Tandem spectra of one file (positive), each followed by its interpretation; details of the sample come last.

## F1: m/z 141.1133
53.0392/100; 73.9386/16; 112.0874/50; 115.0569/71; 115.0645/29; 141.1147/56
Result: C6H13N4+; most likely C6H12N4 as [M+H]+. No structure assigned. Elutes at 11.4 min.
Peaks:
- 141.1147 = C6H13N4+ precursor
- 112.0874 = C5H10N3+
- 53.0392 = C4H5+
Structure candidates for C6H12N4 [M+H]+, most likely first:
- 0.32 Methenamine, C1N2CN3CN1CN(C2)C3
- 0.68 none of these

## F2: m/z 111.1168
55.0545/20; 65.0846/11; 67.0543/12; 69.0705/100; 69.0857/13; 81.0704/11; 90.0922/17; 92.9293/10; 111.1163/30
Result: Composition C8H15+; not identified further. Elutes at 14.1 min.
Peaks:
- 111.1163 = C8H15+ precursor
- 81.0704 = C6H9+
- 69.0705 = C5H9+
- 67.0543 = C5H7+
- 55.0545 = C4H7+

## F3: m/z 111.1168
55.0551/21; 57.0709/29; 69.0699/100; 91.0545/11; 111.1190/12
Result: Composition C8H15+; not identified further. Elutes at 14.1 min.
Peaks:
- 69.0699 = C5H9+
- 55.0551 = C4H7+

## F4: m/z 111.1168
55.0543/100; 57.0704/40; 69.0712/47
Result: Composition C8H15+; not identified further. Elutes at 14.2 min.
Peaks:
- 57.0704 = C4H9+
- 55.0543 = C4H7+

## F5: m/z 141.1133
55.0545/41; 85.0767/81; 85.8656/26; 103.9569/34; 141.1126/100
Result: C6H13N4+; most likely C6H12N4 as [M+H]+. No structure assigned. Elutes at 14.3 min.
Peaks:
- 141.1126 = C6H13N4+ precursor
- 85.0767 = C4H9N2+
- 55.0545 = C4H7+
Structure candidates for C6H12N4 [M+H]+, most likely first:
- 0.32 Methenamine, C1N2CN3CN1CN(C2)C3
- 0.68 none of these

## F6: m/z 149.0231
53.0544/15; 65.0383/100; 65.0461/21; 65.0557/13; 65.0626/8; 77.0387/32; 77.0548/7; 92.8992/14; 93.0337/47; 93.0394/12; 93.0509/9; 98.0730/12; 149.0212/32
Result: Composition C8H5O3+; not identified further. Elutes at 14.9 min.
Peaks:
- 93.0337 = C6H5O+
- 77.0387 = C6H5+
- 65.0383 = C5H5+

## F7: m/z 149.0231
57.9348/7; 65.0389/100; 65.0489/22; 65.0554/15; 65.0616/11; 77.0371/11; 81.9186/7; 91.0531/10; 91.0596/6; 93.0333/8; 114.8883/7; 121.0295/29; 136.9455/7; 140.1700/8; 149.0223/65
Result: Composition C8H5O3+; not identified further. Elutes at 15.1 min.
Peaks:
- 149.0223 = C8H5O3+ precursor
- 93.0333 = C6H5O+
- 65.0389 = C5H5+

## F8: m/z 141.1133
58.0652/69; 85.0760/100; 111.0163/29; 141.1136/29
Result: C6H13N4+; most likely C6H12N4 as [M+H]+. No structure assigned. Elutes at 15.9 min.
Peaks:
- 141.1136 = C6H13N4+ precursor
- 85.0760 = C4H9N2+
- 58.0652 = C3H8N+
Structure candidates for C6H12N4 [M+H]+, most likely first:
- 0.32 Methenamine, C1N2CN3CN1CN(C2)C3
- 0.68 none of these

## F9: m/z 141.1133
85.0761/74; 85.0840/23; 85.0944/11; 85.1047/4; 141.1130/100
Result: C6H13N4+; most likely C6H12N4 as [M+H]+. No structure assigned. Elutes at 16.0 min.
Peaks:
- 141.1130 = C6H13N4+ precursor
- 85.0761 = C4H9N2+
Structure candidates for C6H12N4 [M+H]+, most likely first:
- 0.49 Methenamine, C1N2CN3CN1CN(C2)C3
- 0.51 none of these

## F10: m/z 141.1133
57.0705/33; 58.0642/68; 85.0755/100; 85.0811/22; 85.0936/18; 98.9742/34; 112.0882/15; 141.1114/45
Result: C6H13N4+; most likely C6H12N4 as [M+H]+. No structure assigned. Elutes at 16.1 min.
Peaks:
- 85.0755 = C4H9N2+
- 58.0642 = C3H8N+
- 57.0705 = C4H9+
Structure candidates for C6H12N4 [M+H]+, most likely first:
- 0.30 Methenamine, C1N2CN3CN1CN(C2)C3
- 0.12 1,3,5,7-tetrazatricyclo[5.1.1.13,5]decane, C1N2CN1CN1CN(C1)C2
- 0.06 1,3,6,8-tetrazatricyclo[4.3.1.03,8]decane, C1CN2CN3CN1CN2C3
- 0.52 none of these

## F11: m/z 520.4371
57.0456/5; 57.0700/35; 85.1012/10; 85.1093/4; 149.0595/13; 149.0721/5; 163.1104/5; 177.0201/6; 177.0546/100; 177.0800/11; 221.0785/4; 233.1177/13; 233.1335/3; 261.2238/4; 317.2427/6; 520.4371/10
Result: C32H58NO4+; most likely C32H54O4 as [M+NH4]+. No structure assigned. Elutes at 16.2 min.
Peaks:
- 520.4371 = C32H58NO4+ precursor
- 233.1177 = C14H17O3+
- 177.0546 = C10H9O3+
- 149.0595 = C9H9O2+
- 85.1012 = C6H13+
- 57.0700 = C4H9+

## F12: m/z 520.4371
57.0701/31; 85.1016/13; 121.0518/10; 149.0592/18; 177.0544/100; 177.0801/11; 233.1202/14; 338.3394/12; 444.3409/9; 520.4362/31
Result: C32H58NO4+; most likely C32H54O4 as [M+NH4]+. No structure assigned. Elutes at 16.3 min.
Peaks:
- 520.4362 = C32H58NO4+ precursor
- 338.3394 = C22H44NO+
- 177.0544 = C10H9O3+
- 149.0592 = C9H9O2+
- 85.1016 = C6H13+
- 57.0701 = C4H9+

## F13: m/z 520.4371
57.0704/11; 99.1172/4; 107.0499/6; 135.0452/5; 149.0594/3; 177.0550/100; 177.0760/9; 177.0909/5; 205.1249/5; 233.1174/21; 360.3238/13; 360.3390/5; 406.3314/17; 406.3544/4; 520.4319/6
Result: C32H58NO4+; most likely C32H54O4 as [M+NH4]+. No structure assigned. Elutes at 16.4 min.
Peaks:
- 520.4319 = C32H58NO4+ precursor
- 406.3314 = C25H44NO3+
- 233.1174 = C14H17O3+
- 177.0909 = C11H13O2+
- 177.0550 = C10H9O3+
- 107.0499 = C7H7O+
- 99.1172 = C7H15+
- 57.0704 = C4H9+

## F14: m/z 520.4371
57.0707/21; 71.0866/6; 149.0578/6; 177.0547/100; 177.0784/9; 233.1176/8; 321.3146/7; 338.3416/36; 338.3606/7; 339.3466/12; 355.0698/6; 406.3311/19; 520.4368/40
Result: Composition C32H58NO4+; not identified further. Elutes at 16.4 min.
Peaks:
- 520.4368 = C32H58NO4+ precursor
- 406.3311 = C25H44NO3+
- 338.3416 = C22H44NO+
- 321.3146 = C22H41O+
- 233.1176 = C14H17O3+
- 177.0547 = C10H9O3+
- 57.0707 = C4H9+

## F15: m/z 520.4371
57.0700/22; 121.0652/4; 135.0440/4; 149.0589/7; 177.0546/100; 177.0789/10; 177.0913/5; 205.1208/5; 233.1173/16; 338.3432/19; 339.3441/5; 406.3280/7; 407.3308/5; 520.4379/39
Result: C32H58NO4+; most likely C32H54O4 as [M+NH4]+. No structure assigned. Elutes at 16.5 min.
Peaks:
- 520.4379 = C32H58NO4+ precursor
- 407.3308 = C29H43O+
- 338.3432 = C22H44NO+
- 233.1173 = C14H17O3+
- 177.0913 = C11H13O2+
- 177.0546 = C10H9O3+
- 149.0589 = C9H9O2+
- 57.0700 = C4H9+

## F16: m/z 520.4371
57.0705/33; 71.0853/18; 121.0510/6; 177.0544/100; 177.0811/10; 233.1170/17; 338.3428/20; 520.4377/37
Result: C32H58NO4+; most likely C32H54O4 as [M+NH4]+. No structure assigned. Elutes at 16.5 min.
Peaks:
- 520.4377 = C32H58NO4+ precursor
- 338.3428 = C22H44NO+
- 233.1170 = C14H17O3+
- 177.0544 = C10H9O3+
- 71.0853 = C5H11+
- 57.0705 = C4H9+

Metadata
Organism: Bacillus subtilis
Mass spectrometer: 6545 Q-TOF LC/MS
Preparation in this study: Culture extracts analysed by LC-MS/MS on an Agilent 6545 Q-TOF.
Strain: NCIB 3610
Data set: Bacillus subtilis 3610 TTC induction preliminary results v1
